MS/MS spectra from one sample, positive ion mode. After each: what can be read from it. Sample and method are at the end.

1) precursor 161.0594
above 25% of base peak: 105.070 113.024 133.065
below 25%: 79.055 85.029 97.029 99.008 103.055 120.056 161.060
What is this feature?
Composition C10H9O2+; not identified further. (p = 1.00). It comes off at 0.1 min.
Peak formulas, by exact mass: 79.055 C6H7+ (loss of C4H2O2); 85.029 C4H5O2+ (loss of C6H4); 97.029 C5H5O2+ (loss of C5H4); 103.055 C8H7+ (loss of C2H2O2); 105.070 C8H9+ (loss of C2O2); 133.065 C9H9O+ (loss of CO); 161.060 precursor

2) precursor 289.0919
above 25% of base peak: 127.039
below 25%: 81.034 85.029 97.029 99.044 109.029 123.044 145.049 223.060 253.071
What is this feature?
Composition C12H17O8+; not identified further. (p = 1.00). It comes off at 0.6 min.
Peak formulas, by exact mass: 81.034 C5H5O+; 85.029 C4H5O2+; 97.029 C5H5O2+; 99.044 C5H7O2+; 109.029 C6H5O2+; 127.039 C6H7O3+

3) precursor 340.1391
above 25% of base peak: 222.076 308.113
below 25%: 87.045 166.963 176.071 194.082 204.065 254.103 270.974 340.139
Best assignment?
Composition C16H22NO7+; not identified further. (p = 0.92). It comes off at 1.0 min.
Peak formulas, by exact mass: 87.045 C4H7O2+; 176.071 C10H10NO2+; 222.076 C11H12NO4+; 254.103 C12H16NO5+ (loss of C4H6O2); 308.113 C15H18NO6+ (loss of CH4O); 340.139 precursor

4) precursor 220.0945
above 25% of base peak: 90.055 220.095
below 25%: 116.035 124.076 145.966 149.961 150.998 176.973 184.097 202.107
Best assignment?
Composition C10H15NNaO3+; not identified further. This ion alone may not settle the call. (p = 0.96). It comes off at 1.8 min.
Peak formulas, by exact mass: 90.055 C3H8NO2+; 116.035 C4H6NO3+; 124.076 C7H10NO+ (loss of C3H5NaO2); 184.097 C9H14NO3+ (loss of CHNa); 220.095 precursor

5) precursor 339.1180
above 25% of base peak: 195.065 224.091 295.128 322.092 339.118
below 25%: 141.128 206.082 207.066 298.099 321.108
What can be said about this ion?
Composition C15H19N2O7+; not identified further. (p = 0.95). It comes off at 2.6 min.
Peak formulas, by exact mass: 195.065 C10H11O4+; 206.082 C11H12NO3+; 207.066 C11H11O4+; 224.091 C11H14NO4+; 321.108 C15H17N2O6+ (loss of H2O); 322.092 C15H16NO7+ (loss of NH3); 339.118 precursor

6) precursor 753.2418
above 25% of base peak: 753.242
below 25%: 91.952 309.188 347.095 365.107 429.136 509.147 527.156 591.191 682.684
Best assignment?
Likely formula C29H46O21 ([M+Na]+, ion C29H46NaO21+). (p = 0.95). It comes off at 2.7 min.
Peak formulas, by exact mass: 347.095 C12H20NaO10+; 365.107 C12H22NaO11+; 429.136 C17H26NaO11+; 509.147 C18H30NaO15+; 591.191 C23H36NaO16+; 753.242 precursor

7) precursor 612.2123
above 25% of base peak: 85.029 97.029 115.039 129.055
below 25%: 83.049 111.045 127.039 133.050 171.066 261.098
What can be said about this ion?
Likely formula C24H34O17 ([M+NH4]+, ion C24H38NO17+). Class: Organooxygen compounds. (p = 0.99). It comes off at 2.7 min.
Peak formulas, by exact mass: 83.049 C5H7O+; 85.029 C4H5O2+; 97.029 C5H5O2+; 111.045 C6H7O2+; 115.039 C5H7O3+; 127.039 C6H7O3+; 129.055 C6H9O3+; 133.050 C5H9O4+; 171.066 C8H11O4+; 261.098 C11H17O7+

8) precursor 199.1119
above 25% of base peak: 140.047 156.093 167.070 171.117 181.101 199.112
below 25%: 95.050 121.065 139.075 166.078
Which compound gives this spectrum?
Composition C14H15O+; not identified further. (p = 1.00). It comes off at 2.7 min.
Peak formulas, by exact mass: 95.050 C6H7O+; 121.065 C8H9O+ (loss of C6H6); 156.093 C12H12+•; 166.078 C13H10+•; 171.117 C13H15+ (loss of CO); 181.101 C14H13+ (loss of H2O); 199.112 precursor

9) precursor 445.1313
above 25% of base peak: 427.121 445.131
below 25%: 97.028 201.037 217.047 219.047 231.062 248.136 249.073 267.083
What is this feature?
Likely formula C17H26O12 ([M+Na]+, ion C17H26NaO12+). Class: Prenol lipids. (p = 0.99). It comes off at 2.8 min.
Peak formulas, by exact mass: 201.037 C6H10NaO6+; 217.047 C10H10NaO4+; 219.047 C6H12NaO7+; 231.062 C11H12NaO4+; 249.073 C11H14NaO5+; 267.083 C11H16NaO6+; 427.121 C17H24NaO11+ (loss of H2O); 445.131 precursor

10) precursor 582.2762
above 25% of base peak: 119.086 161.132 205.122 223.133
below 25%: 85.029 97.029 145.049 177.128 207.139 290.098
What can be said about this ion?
Likely formula C25H40O14 ([M+NH4]+, ion C25H44NO14+). (p = 0.99). It comes off at 3.0 min.
Peak formulas, by exact mass: 85.029 C4H5O2+; 97.029 C5H5O2+; 119.086 C9H11+; 145.049 C6H9O4+; 161.132 C12H17+; 177.128 C12H17O+; 205.122 C13H17O2+; 207.139 C13H19O2+; 223.133 C13H19O3+

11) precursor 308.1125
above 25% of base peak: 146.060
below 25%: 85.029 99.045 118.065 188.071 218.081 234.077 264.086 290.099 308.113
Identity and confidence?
Composition C15H18NO6+; not identified further. (p = 1.00). It comes off at 3.0 min.
Peak formulas, by exact mass: 85.029 C4H5O2+; 118.065 C8H8N+; 146.060 C9H8NO+; 264.086 C13H14NO5+ (loss of C2H4O); 308.113 precursor

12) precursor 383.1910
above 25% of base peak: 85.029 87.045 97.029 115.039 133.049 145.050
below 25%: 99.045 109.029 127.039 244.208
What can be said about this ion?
Likely formula C16H30O10 ([M+H]+, ion C16H31O10+). (p = 0.97). It comes off at 3.0 min.
Peak formulas, by exact mass: 85.029 C4H5O2+; 87.045 C4H7O2+; 97.029 C5H5O2+; 99.045 C5H7O2+; 109.029 C6H5O2+; 115.039 C5H7O3+; 127.039 C6H7O3+; 133.049 C5H9O4+; 145.050 C6H9O4+

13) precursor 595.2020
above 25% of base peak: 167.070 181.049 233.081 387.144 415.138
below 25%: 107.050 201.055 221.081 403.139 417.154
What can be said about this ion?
Composition C28H35O14+; not identified further. Class: Lignan glycosides. (p = 1.00). It comes off at 3.1 min.
Peak formulas, by exact mass: 107.050 C7H7O+; 167.070 C9H11O3+; 181.049 C9H9O4+; 201.055 C12H9O3+; 221.081 C12H13O4+; 233.081 C13H13O4+; 387.144 C21H23O7+; 403.139 C21H23O8+; 417.154 C22H25O8+

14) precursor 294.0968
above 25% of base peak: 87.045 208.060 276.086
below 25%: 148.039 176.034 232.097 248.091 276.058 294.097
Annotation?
Likely formula C14H15NO6 ([M+H]+, ion C14H16NO6+). (p = 0.72). It comes off at 3.2 min.
Peak formulas, by exact mass: 87.045 C4H7O2+; 176.034 C9H6NO3+; 208.060 C10H10NO4+ (loss of C4H6O2); 232.097 C13H14NO3+ (loss of CH2O3); 276.086 C14H14NO5+ (loss of H2O); 294.097 precursor

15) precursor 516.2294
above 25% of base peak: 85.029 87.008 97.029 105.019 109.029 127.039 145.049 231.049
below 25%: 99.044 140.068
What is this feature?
Likely formula C20H34O14 ([M+NH4]+, ion C20H38NO14+). (p = 0.99). It comes off at 3.2 min.
Peak formulas, by exact mass: 85.029 C4H5O2+; 87.008 C3H3O3+; 97.029 C5H5O2+; 99.044 C5H7O2+; 105.019 C3H5O4+; 109.029 C6H5O2+; 127.039 C6H7O3+; 145.049 C6H9O4+; 231.049 C9H11O7+

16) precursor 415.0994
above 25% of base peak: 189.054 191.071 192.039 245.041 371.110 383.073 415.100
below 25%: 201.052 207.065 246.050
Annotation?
Likely formula C19H20O9 ([M+Na]+, ion C19H20NaO9+). (p = 0.95). It comes off at 3.4 min.
Peak formulas, by exact mass: 189.054 C11H9O3+; 191.071 C11H11O3+; 192.039 C8H9NaO4+•; 201.052 C10H10NaO3+; 207.065 C11H11O4+; 246.050 C11H11NaO5+•; 371.110 C18H20NaO7+ (loss of CO2); 415.100 precursor

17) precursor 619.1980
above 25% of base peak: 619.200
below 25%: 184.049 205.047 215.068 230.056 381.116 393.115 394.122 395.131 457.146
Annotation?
Likely formula C28H36O14 ([M+Na]+, ion C28H36NaO14+). (p = 0.98). It comes off at 3.4 min.
Peak formulas, by exact mass: 205.047 C9H10NaO4+; 215.068 C11H12NaO3+; 230.056 C11H11NaO4+•; 381.116 C16H22NaO9+; 393.115 C17H22NaO9+; 395.131 C17H24NaO9+; 619.200 precursor

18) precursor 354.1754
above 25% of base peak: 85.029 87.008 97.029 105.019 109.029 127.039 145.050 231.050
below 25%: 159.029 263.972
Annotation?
Likely formula C14H24O9 ([M+NH4]+, ion C14H28NO9+). Class: Fatty Acyls. (p = 1.00). It comes off at 3.4 min.
Chance of each structure for C14H24O9 [M+NH4]+: CC(C)CCOC1OC(COC(=O)CC(=O)O)C(O)C(O)C1O (in silico): 0.07; CCCCCOC1OC(COC(=O)CC(=O)O)C(O)C(O)C1O (in silico): 0.05; something else: 0.88
Peak formulas, by exact mass: 85.029 C4H5O2+; 87.008 C3H3O3+; 97.029 C5H5O2+; 105.019 C3H5O4+; 109.029 C6H5O2+; 127.039 C6H7O3+; 145.050 C6H9O4+; 159.029 C6H7O5+

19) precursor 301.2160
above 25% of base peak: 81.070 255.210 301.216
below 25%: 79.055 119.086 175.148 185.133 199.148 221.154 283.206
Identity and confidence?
Composition C20H29O2+; not identified further. (p = 1.00). It comes off at 3.5 min.
Peak formulas, by exact mass: 79.055 C6H7+; 81.070 C6H9+; 119.086 C9H11+; 175.148 C13H19+; 185.133 C14H17+; 199.148 C15H19+; 221.154 C14H21O2+ (loss of C6H8); 255.210 C19H27+ (loss of CH2O2); 283.206 C20H27O+ (loss of H2O); 301.216 precursor

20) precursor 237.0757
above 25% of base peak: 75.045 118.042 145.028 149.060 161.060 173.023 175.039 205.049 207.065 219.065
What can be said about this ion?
Composition C12H13O5+; not identified further. (p = 1.00). It comes off at 3.6 min.
Peak formulas, by exact mass: 75.045 C3H7O2+; 118.042 C8H6O+•; 145.028 C9H5O2+ (loss of C3H8O3); 149.060 C9H9O2+ (loss of C3H4O3); 161.060 C10H9O2+ (loss of C2H4O3); 175.039 C10H7O3+ (loss of C2H6O2); 205.049 C11H9O4+ (loss of CH4O); 207.065 C11H11O4+ (loss of CH2O); 219.065 C12H11O4+ (loss of H2O)

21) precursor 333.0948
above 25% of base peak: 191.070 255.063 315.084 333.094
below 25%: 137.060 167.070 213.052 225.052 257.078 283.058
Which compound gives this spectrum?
Likely formula C15H18O7 ([M+Na]+, ion C15H18NaO7+). (p = 0.90). It comes off at 3.7 min.
Peak formulas, by exact mass: 137.060 C8H9O2+; 167.070 C9H11O3+; 191.070 C11H11O3+; 213.052 C11H10NaO3+; 225.052 C12H10NaO3+; 255.063 C13H12NaO4+ (loss of C2H6O3); 315.084 C15H16NaO6+ (loss of H2O); 333.094 precursor

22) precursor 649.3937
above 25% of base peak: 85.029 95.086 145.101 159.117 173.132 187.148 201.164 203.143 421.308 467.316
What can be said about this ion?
Likely formula C36H56O10 ([M+H]+, ion C36H57O10+). (p = 0.91). It comes off at 3.8 min.
Peak formulas, by exact mass: 85.029 C4H5O2+; 95.086 C7H11+; 145.101 C11H13+; 159.117 C12H15+; 173.132 C13H17+; 187.148 C14H19+; 201.164 C15H21+; 203.143 C14H19O+; 467.316 C30H43O4+

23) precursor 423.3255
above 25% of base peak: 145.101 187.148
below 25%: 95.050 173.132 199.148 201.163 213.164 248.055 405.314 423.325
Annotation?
Composition C29H43O2+; not identified further. (p = 1.00). It comes off at 3.8 min.
Peak formulas, by exact mass: 95.050 C6H7O+; 145.101 C11H13+; 173.132 C13H17+; 187.148 C14H19+; 199.148 C15H19+; 201.163 C15H21+; 213.164 C16H21+; 423.325 precursor

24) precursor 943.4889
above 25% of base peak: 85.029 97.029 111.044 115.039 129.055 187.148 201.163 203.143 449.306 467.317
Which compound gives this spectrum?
Composition C47H75O19+; not identified further. Class: Prenol lipids. (p = 0.99). It comes off at 3.9 min.
Peak formulas, by exact mass: 85.029 C4H5O2+; 97.029 C5H5O2+; 111.044 C6H7O2+; 115.039 C5H7O3+; 129.055 C6H9O3+; 187.148 C14H19+; 201.163 C15H21+; 203.143 C14H19O+; 449.306 C30H41O3+; 467.317 C30H43O4+

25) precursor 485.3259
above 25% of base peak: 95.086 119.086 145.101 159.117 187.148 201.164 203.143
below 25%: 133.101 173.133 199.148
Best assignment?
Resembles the [M+H-H2O]+ spectrum of Asiatic Acid (CC1CCC2(C(=O)O)CCC3(C)C(=CCC4C5(C)CC(O)C(O)C(C)(CO)C5CCC43C)C2C1C, m/z 471.3469); the precursor differs by +O -H2. (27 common, 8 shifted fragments) Ion formula C30H45O5+. Most simply CH2 oxidized to a carbonyl, position undetermined. The formula is firmer than the structure. It comes off at 3.9 min.
Peak formulas, by exact mass: 95.086 C7H11+; 119.086 C9H11+; 133.101 C10H13+; 145.101 C11H13+; 159.117 C12H15+; 173.133 C13H17+; 187.148 C14H19+; 199.148 C15H19+; 201.164 C15H21+; 203.143 C14H19O+

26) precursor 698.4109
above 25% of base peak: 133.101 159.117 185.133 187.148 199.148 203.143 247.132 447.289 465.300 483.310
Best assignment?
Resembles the [M+NH4]+ spectrum of 3-(Hexopyranosyloxy)-2,6,23-trihydroxyolean-12-en-28-oic acid (CC1(C)CCC2(C(=O)O)CCC3(C)C(=CCC4C5(C)CC(O)C(OC6OC(CO)C(O)C(O)C6O)C(C)(CO)C5C(O)CC43C)C2C1, m/z 684.4317); the precursor differs by +O -H2. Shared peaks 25, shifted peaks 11. Likely C36H56O12, observed as [M+NH4]+. The formula is firmer than the structure. It comes off at 4.1 min.
Peak formulas, by exact mass: 133.101 C10H13+; 159.117 C12H15+; 185.133 C14H17+; 187.148 C14H19+; 199.148 C15H19+; 203.143 C14H19O+

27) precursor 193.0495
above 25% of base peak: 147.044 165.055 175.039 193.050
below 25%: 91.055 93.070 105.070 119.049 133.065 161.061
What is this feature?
Level 3: related to the [M+H]+ ion of Pyrenocine A, CC=CC(=O)c1c(OC)cc(=O)oc1C, with -CH4 (-16.0313 Da). (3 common, 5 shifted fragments) That gives C10H8O4 ([M+H]+). The formula is firmer than the structure. It comes off at 4.1 min.
Peak formulas, by exact mass: 91.055 C7H7+; 105.070 C8H9+ (loss of C2O4); 119.049 C8H7O+ (loss of C2H2O3); 147.044 C9H7O2+ (loss of CH2O2); 165.055 C9H9O3+ (loss of CO); 175.039 C10H7O3+ (loss of H2O); 193.050 precursor

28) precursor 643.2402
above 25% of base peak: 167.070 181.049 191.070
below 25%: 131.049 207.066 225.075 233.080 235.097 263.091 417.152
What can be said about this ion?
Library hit: HDPP-syringaresinol; C33H38O13; [M+H]+; COc1cc(C(=O)C(CO)Oc2c(OC)cc(C3OCC4C(c5cc(OC)c(O)c(OC)c5)OCC34)cc2OC)cc(OC)c1O. It comes off at 4.3 min.
Peak formulas, by exact mass: 131.049 C9H7O+; 167.070 C9H11O3+; 181.049 C9H9O4+ (*C(=O)c1cc(OC)c(O)c(OC)c1); 191.070 C11H11O3+; 207.066 C11H11O4+; 235.097 C13H15O4+

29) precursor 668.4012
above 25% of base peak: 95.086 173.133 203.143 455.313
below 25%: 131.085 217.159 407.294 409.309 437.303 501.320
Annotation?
Likely formula C35H54O11 ([M+NH4]+, ion C35H58NO11+). (p = 0.98). It comes off at 4.3 min.
Peak formulas, by exact mass: 95.086 C7H11+; 131.085 C10H11+; 173.133 C13H17+; 203.143 C14H19O+; 217.159 C15H21O+

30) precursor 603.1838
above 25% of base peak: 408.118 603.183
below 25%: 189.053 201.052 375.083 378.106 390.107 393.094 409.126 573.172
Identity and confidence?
Likely formula C31H32O11 ([M+Na]+, ion C31H32NaO11+). Class: 2-arylbenzofuran flavonoids. (p = 0.98). It comes off at 4.3 min.
Chance of each structure for C31H32O11 [M+Na]+: COc1cc(C(=O)C(CO)Oc2c(OC)cc(C3Oc4c(OC)cc(C=CC=O)cc4C3CO)cc2OC)ccc1O (in silico): 0.16; something else: 0.84
Peak formulas, by exact mass: 189.053 C9H10NaO3+; 201.052 C10H10NaO3+; 390.107 C21H19NaO6+•; 393.094 C20H18NaO7+; 408.118 C21H21NaO7+•; 409.126 C21H22NaO7+; 603.183 precursor

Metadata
Sample origin: Stachytarpheta cayennensis
Mass spectrometer: Q Exactive
Material: plant
Method: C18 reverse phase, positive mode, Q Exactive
Extract: methanol-water (4:1)
Latitude and longitude as deposited: 21.64 N, 158.05 W
Project: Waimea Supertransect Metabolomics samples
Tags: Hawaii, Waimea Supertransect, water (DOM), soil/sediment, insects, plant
